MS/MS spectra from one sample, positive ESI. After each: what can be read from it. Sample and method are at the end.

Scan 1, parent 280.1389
262.129 100 <C11H20NO6+ loss of H2O>
216.123 44 <C10H18NO4+ loss of CH2O2 + H2O>
244.118 43 <C11H18NO5+ loss of 2 H2O>
246.079 26
72.081 21 <C4H10N+>
84.081 21 <C5H10N+>
130.087 20 <C6H12NO2+>
118.086 20 <C5H12NO2+>
196.097 16 <C10H14NO3+ loss of CH8O4>
263.132 15
234.134 14 <C10H20NO5+ loss of CH2O2>
264.089 12
280.140 12 <C11H22NO7+ precursor>
133.032 11
Result: Likely formula C11H21NO7 ([M+H]+, ion C11H22NO7+). Class: Carboxylic acids and derivatives. Observed at 0.3 min.
Ranked candidates for C11H21NO7 [M+H]+: N-(1-Deoxy-1-fructosyl)valine, CC(C)C(NCC1(O)OC(CO)C(O)C1O)C(=O)O (0.15); CC(C)C(NCC(=O)C(O)C(O)C(O)CO)C(=O)O (0.08); N-(1-deoxy-fructopyranos-1-yl)-valine betaine, CC(C)C(NCC1(O)OCC(O)C(O)C1O)C(=O)O (0.07); none of these (0.70)

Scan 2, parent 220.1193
220.119 100 <C10H14N5O+ precursor>
148.062 18 <C6H6N5+ loss of C4H8O>
86.097 4
136.062 3 <C5H6N5+ loss of C5H8O>
202.109 3 <C10H12N5+ loss of H2O>
72.081 2 <C4H10N+>
160.062 1 <C7H6N5+ loss of C3H8O>
149.065 1
84.081 1 <C5H10N+>
125.024 1
74.060 1 <C3H8NO+>
162.077 1 <C7H8N5+ loss of C3H6O>
185.082 1 <C10H9N4+ loss of H2O + NH3>
Result: The ion is C10H14N5O+. Class: Imidazopyrimidines. Observed at 0.3 min.

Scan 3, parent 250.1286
232.118 100 <C10H18NO5+ loss of H2O>
186.113 81 <C9H16NO3+ loss of CH2O2 + H2O>
214.108 42 <C10H16NO4+ loss of 2 H2O>
204.123 26 <C9H18NO4+ loss of CH2O2>
72.082 18 <C4H10N+>
168.102 15 <C9H14NO2+ loss of CH6O4>
84.082 14 <C5H10N+>
250.129 11 <C10H20NO6+ precursor>
233.121 11
187.116 10
131.058 9
196.097 8 <C10H14NO3+ loss of 3 H2O>
130.087 6 <C6H12NO2+>
215.111 6
Result: Likely formula C10H19NO6 ([M+H]+, ion C10H20NO6+). Observed at 0.3 min.
Ranked candidates for C10H19NO6 [M+H]+: CC(C)C(NCC1(O)OCC(O)C1O)C(=O)O (in silico) (0.14); CC(C)C(NCC(=O)C(O)C(O)CO)C(=O)O (0.13); O=C(O)CCCCNCC1(O)OCC(O)C1O (0.04); none of these (0.69)

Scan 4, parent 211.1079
211.108 100 <C10H15N2O3+ precursor>
165.066 41 <C8H9N2O2+ loss of C2H6O>
125.071 20 <C6H9N2O+ loss of C4H6O2>
194.093 18
110.060 17 <C6H8NO+>
96.044 16 <C5H6NO+>
141.066 15 <C6H9N2O2+ loss of C4H6O>
71.049 12 <C4H7O+>
106.029 11 <C6H4NO+>
195.113 10
82.065 9 <C5H8N+>
87.044 8 <C4H7O2+>
101.060 8 <C5H9O2+>
194.082 7 <C10H12NO3+ loss of NH3>
Result: The ion is C10H15N2O3+. Observed at 0.3 min.

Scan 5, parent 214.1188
82.065 100 <C5H8N+>
214.119 61 <C9H16N3O3+ precursor>
196.108 44 <C9H14N3O2+ loss of H2O>
55.055 13 <C4H7+>
115.050 12 <C4H7N2O2+ loss of C5H9NO>
114.066 11 <C4H8N3O+>
72.081 9 <C4H10N+>
101.060 8 <C5H9O2+>
83.069 6
197.112 4
Result: The ion is C9H16N3O3+. Observed at 0.3 min.

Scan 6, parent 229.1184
229.118 100 <C10H17N2O4+ precursor>
100.076 73 <C5H10NO+>
183.113 31 <C9H15N2O2+ loss of CH2O2>
114.066 18
184.108 12
70.065 12 <C4H8N+>
211.108 10 <C10H15N2O3+ loss of H2O>
165.102 10 <C9H13N2O+ loss of CH2O2 + H2O>
84.081 10 <C5H10N+>
83.060 10 <C4H7N2+>
84.044 9 <C4H6NO+>
72.081 9 <C4H10N+>
114.092 7 <C6H12NO+>
116.071 7 <C5H10NO2+>
Result: The ion is C10H17N2O4+. Observed at 0.3 min.

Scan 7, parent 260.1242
86.096 100 <C5H12N+>
260.124 85 <C10H18N3O5+ precursor>
84.081 73 <C5H10N+>
129.102 18 <C6H13N2O+>
130.087 18 <C6H12NO2+>
143.118 16 <C7H15N2O+>
148.061 16 <C5H10NO4+>
130.050 16 <C5H8NO3+>
72.081 16 <C4H10N+>
146.093 14 <C5H12N3O2+>
147.077 13 <C5H11N2O3+>
244.118 11
200.103 10 <C8H14N3O3+ loss of C2H4O2>
144.102 9 <C7H14NO2+>
Result: Likely formula C10H17N3O5 ([M+H]+, ion C10H18N3O5+). Observed at 0.3 min.

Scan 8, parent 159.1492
86.097 100 <C5H12N+ from *CCCCCN>
142.123 55 <C8H16NO+ loss of NH3>
159.149 51 <C8H19N2O+ precursor>
101.060 15
113.964 12
142.087 11
86.060 10 <C4H8NO+ from *CNC(=O)CC>
60.081 9 <C3H10N+ loss of C5H9NO>
98.060 8
143.126 6
87.100 6
103.123 5 <C5H15N2+ from *NCCCCCN>
Result: Neutral formula C8H18N2O ([M+H]+); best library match C3:0 Cadaverine, SMILES CCC(=O)NCCCCCN. Observed at 0.3 min.

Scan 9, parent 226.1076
226.107 100 <C11H16NO4+ precursor>
126.055 87 <C6H8NO2+>
101.060 53 <C5H9O2+>
108.044 42 <C6H6NO+>
55.055 27 <C4H7+>
208.097 17 <C11H14NO3+ loss of H2O>
84.081 11 <C5H10N+>
83.049 9 <C5H7O+>
209.129 9
116.071 9 <C5H10NO2+>
85.028 8 <C4H5O2+>
110.071 8
140.035 8 <C6H6NO3+ loss of C5H10O>
111.044 7 <C6H7O2+>
Result: Likely formula C11H15NO4 ([M+H]+, ion C11H16NO4+). Observed at 0.3 min.

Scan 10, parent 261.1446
86.096 100 <C5H12N+>
148.061 21 <C5H10NO4+>
261.144 12 <C11H21N2O5+ precursor>
84.081 7 <C5H10N+>
118.086 6 <C5H12NO2+>
87.100 6
130.050 5 <C5H8NO3+>
146.027 5
Result: [M+H]+ of Leu-Glu (C11H20N2O5); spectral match. CC(C)CC(N)C(=O)NC(CCC(=O)O)C(=O)O No standard was run, so an isomer is possible. (Organic acids and derivatives > Carboxylic acids and derivatives). Observed at 0.4 min.

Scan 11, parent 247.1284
86.097 100 <C5H12N+>
183.113 81 <C9H15N2O2+ loss of CH2O2 + H2O>
72.081 53 <C4H10N+>
229.118 47 <C10H17N2O4+ loss of H2O>
118.086 39 <C5H12NO2+>
84.045 37 <C4H6NO+>
200.128 17
230.139 13
102.055 10 <C4H8NO2+>
84.081 10 <C5H10N+>
184.116 9
99.044 8 <C5H7O2+>
228.134 7
114.055 7 <C5H8NO2+>
Result: Likely formula C10H18N2O5 ([M+H]+, ion C10H19N2O5+). Class: Carboxylic acids and derivatives. Observed at 0.4 min.
Ranked candidates for C10H18N2O5 [M+H]+: H-glu-val-oh, CC(C)C(NC(=O)C(N)CCC(=O)O)C(=O)O (0.49); gamma-glutamylvaline, CC(C)C(NC(=O)CCC(N)C(=O)O)C(=O)O (0.09); none of these (0.42)

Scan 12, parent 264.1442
200.129 100 <C10H18NO3+ loss of CH2O2 + H2O>
246.134 91 <C11H20NO5+ loss of H2O>
228.123 58 <C11H18NO4+ loss of 2 H2O>
218.139 28 <C10H20NO4+ loss of CH2O2>
86.096 26 <C5H12N+>
122.071 20
182.118 17 <C10H16NO2+ loss of CH6O4>
131.058 16
201.132 13
247.137 13
229.127 9
132.102 7 <C6H14NO2+>
264.145 6 <C11H22NO6+ precursor>
128.107 6 <C7H14NO+>
Result: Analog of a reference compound (CC(C)CC(NC(C=O)C(O)C(O)C(O)CO)C(=O)O); mass difference -30.0106, -CH2O. So [M+H]+ of C11H21NO6. The formula is firmer than the structure. Observed at 0.4 min.

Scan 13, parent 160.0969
142.086 100 <C7H12NO2+ loss of H2O>
113.964 78
98.060 64 <C5H8NO+ loss of C2H6O2>
160.097 29 <C7H14NO3+ precursor>
101.060 27 <C5H9O2+ loss of C2H5NO>
131.974 19
60.081 14 <C3H10N+>
86.097 13 <C5H12N+ loss of C2H2O3>
86.060 11 <C4H8NO+ loss of C3H6O2>
72.937 10
142.123 10
124.076 10 <C7H10NO+ loss of 2 H2O>
97.065 9 <C6H9O+ loss of CH5NO2>
143.090 9
Result: Likely formula C7H13NO3 ([M+H]+, ion C7H14NO3+). Observed at 0.4 min.
Ranked candidates for C7H13NO3 [M+H]+: 1-(2,3-dihydroxypropyl)pyrrolidin-2-one, O=C1CCCN1CC(O)CO (in silico) (0.12); none of these (0.88)

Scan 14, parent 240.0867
140.035 100 <C6H6NO3+>
101.060 37 <C5H9O2+>
111.044 35 <C6H7O2+>
240.086 34 <C11H14NO5+ precursor>
84.081 28 <C5H10N+>
224.103 26
70.065 25 <C4H8N+>
140.071 25 <C7H10NO2+>
224.091 24
55.055 19 <C4H7+>
83.049 14 <C5H7O+>
130.087 13
112.087 13
194.082 12 <C10H12NO3+ loss of CH2O2>
Result: Likely formula C11H13NO5 ([M+H]+, ion C11H14NO5+). Observed at 0.4 min.

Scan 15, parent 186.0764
140.071 100 <C7H10NO2+ loss of CH2O2>
112.076 23 <C6H10NO+ loss of C2H2O3>
186.076 11 <C8H12NO4+ precursor>
141.074 8
170.081 7
86.096 6 <C5H12N+ loss of C3O4>
84.044 4 <C4H6NO+>
84.081 4 <C5H10N+>
Result: The ion is C8H12NO4+. Observed at 0.4 min.
Ranked candidates for C8H11NO4 [M+H]+: 1-(2-oxopropanoyl)pyrrolidine-2-carboxylic acid, CC(=O)C(=O)N1CCCC1C(=O)O (0.23); none of these (0.77)

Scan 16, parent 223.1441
223.144 100 <C12H19N2O2+ precursor>
123.092 99 <C7H11N2+>
101.060 79 <C5H9O2+>
55.055 44 <C4H7+>
206.093 28
112.051 18
178.086 18 <C10H12NO2+ loss of C2H7N>
83.049 14 <C5H7O+>
178.073 10
206.082 10
124.095 9
108.044 7 <C6H6NO+>
59.050 6 <C3H7O+>
207.113 6 <C11H15N2O2+ loss of CH4>
Result: The ion is C12H19N2O2+. Observed at 0.4 min.

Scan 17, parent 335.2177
251.176 100 <C14H23N2O2+ loss of CH8O4>
84.081 88 <C5H10N+>
86.097 32 <C5H12N+>
154.123 29 <C9H16NO+>
317.207 19 <C15H29N2O5+ loss of H2O>
335.217 19 <C15H31N2O6+ precursor>
281.186 18 <C15H25N2O3+ loss of 3 H2O>
252.179 15
164.107 15 <C10H14NO+>
70.065 15 <C4H8N+>
166.050 10 <C8H8NO3+>
173.129 10 <C8H17N2O2+>
299.197 10 <C15H27N2O4+ loss of 2 H2O>
173.165 9 <C9H21N2O+>
Result: Likely formula C15H30N2O6 ([M+H]+, ion C15H31N2O6+). Observed at 0.5 min.
Ranked candidates for C15H30N2O6 [M+H]+: CCCC(=O)NCCCCCNCC(=O)C(O)C(O)C(O)CO (in silico) (0.11); none of these (0.89)

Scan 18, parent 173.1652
86.097 100 <C5H12N+ loss of C4H9NO>
173.165 51 <C9H21N2O+ precursor>
156.138 44 <C9H18NO+ loss of NH3>
100.076 9 <C5H10NO+ loss of C4H11N>
71.049 8 <C4H7O+>
103.123 7 <C5H15N2+ loss of C4H6O>
87.100 7
157.142 5
Result: Likely formula C9H20N2O ([M+H]+, ion C9H21N2O+). Class: Carboximidic acids and derivatives. Observed at 0.5 min.
Ranked candidates for C9H20N2O [M+H]+: N-(5-aminopentyl)butanamide, CCCC(=O)NCCCCCN (in silico) (0.11); N-(5-aminopentyl)-2-methylpropanamide, CC(C)C(=O)NCCCCCN (0.05); none of these (0.84)

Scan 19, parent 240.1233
240.123 100 <C12H18NO4+ precursor>
101.060 29 <C5H9O2+>
222.113 27 <C12H16NO3+ loss of H2O>
122.060 26 <C7H8NO+>
70.065 25 <C4H8N+>
84.081 16 <C5H10N+>
136.076 15 <C8H10NO+>
140.071 15 <C7H10NO2+>
108.045 13 <C6H6NO+>
123.044 12 <C7H7O2+>
118.086 11 <C5H12NO2+>
55.055 11 <C4H7+>
125.096 10 <C8H13O+>
89.060 10 <C4H9O2+>
Result: The ion is C12H18NO4+. Observed at 0.5 min.

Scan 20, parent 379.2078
295.165 100 <C15H23N2O4+ loss of CH8O4>
216.123 44 <C10H18NO4+>
234.133 42 <C10H20NO5+>
150.092 41 <C9H12NO+>
118.086 40 <C5H12NO2+>
379.207 39 <C16H31N2O8+ precursor>
84.081 37 <C5H10N+>
72.081 31 <C4H10N+>
196.098 24 <C10H14NO3+>
100.076 22 <C5H10NO+>
129.103 20 <C6H13N2O+>
117.055 20 <C5H9O3+>
86.097 19 <C5H12N+>
296.169 18
Result: Likely formula C16H30N2O8 ([M+H]+, ion C16H31N2O8+). Observed at 0.5 min.
Ranked candidates for C16H30N2O8 [M+H]+: CC(C)C(NC(=O)C(NCC(=O)C(O)C(O)C(O)CO)C(C)C)C(=O)O (in silico) (0.14); none of these (0.86)

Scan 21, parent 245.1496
245.150 100 <C11H21N2O4+ precursor>
100.076 26 <C5H10NO+>
118.086 19 <C5H12NO2+>
101.060 15 <C5H9O2+>
86.097 7 <C5H12N+>
143.118 6 <C7H15N2O+>
212.092 6
166.086 6 <C9H12NO2+ loss of C2H9NO2>
141.103 5 <C7H13N2O+>
187.108 5 <C8H15N2O3+ loss of C3H6O>
84.081 4 <C5H10N+>
145.097 4 <C6H13N2O2+>
87.055 3 <C3H7N2O+>
229.118 3 <C10H17N2O4+ loss of CH4>
Result: The ion is C11H21N2O4+. Class: Carboxylic acids and derivatives. Observed at 0.5 min.

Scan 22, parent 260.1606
242.150 100 <C11H20N3O3+ loss of H2O>
197.129 73 <C10H17N2O2+ loss of CH5NO2>
86.096 59 <C5H12N+>
243.134 37 <C11H19N2O4+ loss of NH3>
83.060 37 <C4H7N2+>
84.044 31 <C4H6NO+>
132.102 26 <C6H14NO2+>
196.145 19 <C10H18N3O+ loss of CH2O2 + H2O>
129.066 19 <C5H9N2O2+>
243.153 13
143.118 13 <C7H15N2O+>
198.133 8
157.134 7 <C8H17N2O+>
84.081 6 <C5H10N+>
Result: Likely formula C11H21N3O4 ([M+H]+, ion C11H22N3O4+). Class: Carboxylic acids and derivatives. Observed at 0.5 min.
Ranked candidates for C11H21N3O4 [M+H]+: Gln-Ile, CCC(C)C(NC(=O)C(N)CCC(N)=O)C(=O)O (0.10); Gln-Leu, CC(C)CC(NC(=O)C(N)CCC(N)=O)C(=O)O (0.06); none of these (0.84)

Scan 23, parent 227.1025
70.065 100 <C4H8N+>
209.092 48 <C10H13N2O3+ loss of H2O>
181.097 46 <C9H13N2O2+ loss of CH2O2>
84.045 30 <C4H6NO+>
116.071 27 <C5H10NO2+>
227.102 25 <C10H15N2O4+ precursor>
84.081 6 <C5H10N+>
182.101 5
210.096 5
210.112 5
209.128 5
71.069 4
98.060 4 <C5H8NO+>
Result: The ion is C10H15N2O4+. Observed at 0.5 min.

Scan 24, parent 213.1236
213.124 100 <C10H17N2O3+ precursor>
195.113 98 <C10H15N2O2+ loss of H2O>
177.102 67 <C10H13N2O+ loss of 2 H2O>
116.071 61 <C5H10NO2+ loss of C5H7NO>
185.104 44
167.129 44
72.081 43 <C4H10N+>
89.060 39 <C4H9O2+>
195.123 25
133.086 19 <C6H13O3+ loss of C4H4N2>
170.080 16
70.065 14 <C4H8N+>
133.076 13 <C8H9N2+ loss of C2H8O3>
155.071 13 <C8H11O3+ loss of C2H6N2>
Result: Likely formula C10H16N2O3 ([M+H]+, ion C10H17N2O3+). Observed at 0.5 min.
Ranked candidates for C10H16N2O3 [M+H]+: OCCc1cnc(CCO)c(CCO)n1 (in silico) (0.16); none of these (0.84)

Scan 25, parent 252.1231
252.123 100 <C13H18NO4+ precursor>
152.071 71 <C8H10NO2+>
101.060 41 <C5H9O2+>
55.055 22 <C4H7+>
83.049 8 <C5H7O+>
153.074 7
59.050 3 <C3H7O+>
Result: The ion is C13H18NO4+. Observed at 0.5 min.

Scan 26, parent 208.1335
208.133 100 <C12H18NO2+ precursor>
108.081 71 <C7H10N+>
101.060 31 <C5H9O2+>
55.055 16 <C4H7+>
110.060 8 <C6H8NO+ loss of C6H10O>
83.049 7 <C5H7O+>
109.084 5
70.065 4 <C4H8N+>
59.050 3 <C3H7O+>
Result: The ion is C12H18NO2+. Observed at 0.6 min.

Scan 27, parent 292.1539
292.154 100 <C16H22NO4+ precursor>
58.066 43 <C3H8N+>
84.081 23 <C5H10N+>
274.143 17 <C16H20NO3+ loss of H2O>
160.061 16 <C6H10NO4+>
136.076 15 <C8H10NO+>
123.044 14 <C7H7O2+>
86.096 10 <C5H12N+>
132.066 8 <C5H10NO3+>
81.034 8 <C5H5O+>
191.118 7
70.065 7 <C4H8N+>
72.081 6 <C4H10N+>
268.890 6
Result: Ion formula probably C16H22NO4+. Observed at 0.6 min.

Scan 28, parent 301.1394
283.129 100 <C13H19N2O5+ loss of H2O>
116.071 87 <C5H10NO2+>
128.071 78 <C6H10NO2+>
140.071 42 <C7H10NO2+>
70.065 26 <C4H8N+>
84.081 26 <C5H10N+>
84.044 24 <C4H6NO+>
301.140 23 <C13H21N2O6+ precursor>
227.103 21 <C10H15N2O4+ loss of C3H6O2>
98.060 17 <C5H8NO+>
239.103 16 <C11H15N2O4+ loss of C2H6O2>
86.097 15 <C5H12N+>
284.133 14
158.082 13 <C7H12NO3+>
Result: Likely formula C13H20N2O6 ([M+H]+, ion C13H21N2O6+). Observed at 0.6 min.

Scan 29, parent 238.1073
238.107 100 <C12H16NO4+ precursor>
192.102 56 <C11H14NO2+ loss of CH2O2>
192.066 43 <C10H10NO3+ loss of C2H6O>
89.060 28 <C4H9O2+>
137.108 17
101.060 16 <C5H9O2+>
220.097 16 <C12H14NO3+ loss of H2O>
133.086 15 <C6H13O3+>
84.081 12 <C5H10N+>
166.086 12 <C9H12NO2+ loss of C3H4O2>
220.145 12
215.912 10
193.134 9
132.081 9 <C9H10N+>
Result: Likely formula C12H15NO4 ([M+H]+, ion C12H16NO4+). Observed at 0.7 min.

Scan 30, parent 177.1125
97.065 100 <C6H9O+ loss of C2H8O3>
141.091 83 <C8H13O2+ loss of 2 H2O>
128.951 11
123.081 10 <C8H11O+ loss of 3 H2O>
98.068 9
95.086 8 <C7H11+ loss of CH6O4>
142.095 7
172.952 7
81.070 7 <C6H9+ loss of C2H8O4>
146.962 6
135.946 5
Result: Likely formula C8H16O4 ([M+H]+, ion C8H17O4+). Observed at 0.7 min.
Ranked candidates for C8H16O4 [M+H]+: CC(O)C1(O)CCC(O)OC1C (in silico) (0.18); 2,3-Dihydropyrenophorolic acid, CC(O)CCC(O)CCC(=O)O (0.04); none of these (0.78)

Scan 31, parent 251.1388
251.139 100 <C13H19N2O3+ precursor>
152.071 52 <C8H10NO2+ loss of C5H9NO>
137.046 41 <C7H7NO2+•>
101.060 30 <C5H9O2+>
55.055 20 <C4H7+>
84.081 19 <C5H10N+>
145.097 15 <C6H13N2O2+>
70.065 14 <C4H8N+>
72.081 13 <C4H10N+>
234.113 13 <C13H16NO3+ loss of NH3>
107.049 12 <C7H7O+>
129.103 10 <C6H13N2O+>
235.144 9
166.086 9 <C9H12NO2+ loss of C4H7NO>
Result: The ion is C13H19N2O3+. Observed at 0.7 min.
Ranked candidates for C13H18N2O3 [M+H]+: NCCCCNC(=O)C(=O)Cc1ccc(O)cc1 (in silico) (0.06); NC(Cc1ccc(O)c(O)c1)C(=O)N1CCCC1 (0.04); none of these (0.90)

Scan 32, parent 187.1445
145.134 100 <C7H17N2O+ loss of C2H2O>
86.097 78 <C5H12N+>
128.107 75 <C7H14NO+ from *CCCCCNC(C)=O>
187.145 30 <C9H19N2O2+ precursor>
163.940 29
55.935 23
105.935 22
128.951 15
119.975 13
109.065 12 <C7H9O+ loss of C2H10N2O>
90.948 11
142.032 11
72.081 10 <C4H10N+>
146.962 9
Result: [M+H]+ of C9H18N2O2: N-(5-acetamidopentyl)acetamide, CC(=O)NCCCCCNC(C)=O. Class: Carboxylic acids and derivatives. Observed at 0.7 min.
Ranked candidates for C9H18N2O2 [M+H]+: N-(5-acetamidopentyl)acetamide, CC(=O)NCCCCCNC(C)=O (0.93); none of these (0.07)

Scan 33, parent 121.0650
79.018 100 <C5H3O+ loss of C3H6>
121.065 98 <C8H9O+ precursor>
105.070 44
61.040 36
88.023 33
70.013 23
97.008 22
95.049 21 <C6H7O+ loss of C2H2>
91.054 17 <C7H7+ loss of CH2O>
105.034 15 <C7H5O+ loss of CH4>
93.070 15 <C7H9+ loss of CO>
79.054 15 <C6H7+ loss of C2H2O>
56.965 11
84.960 9
Result: The ion is C8H9O+. Observed at 0.7 min.

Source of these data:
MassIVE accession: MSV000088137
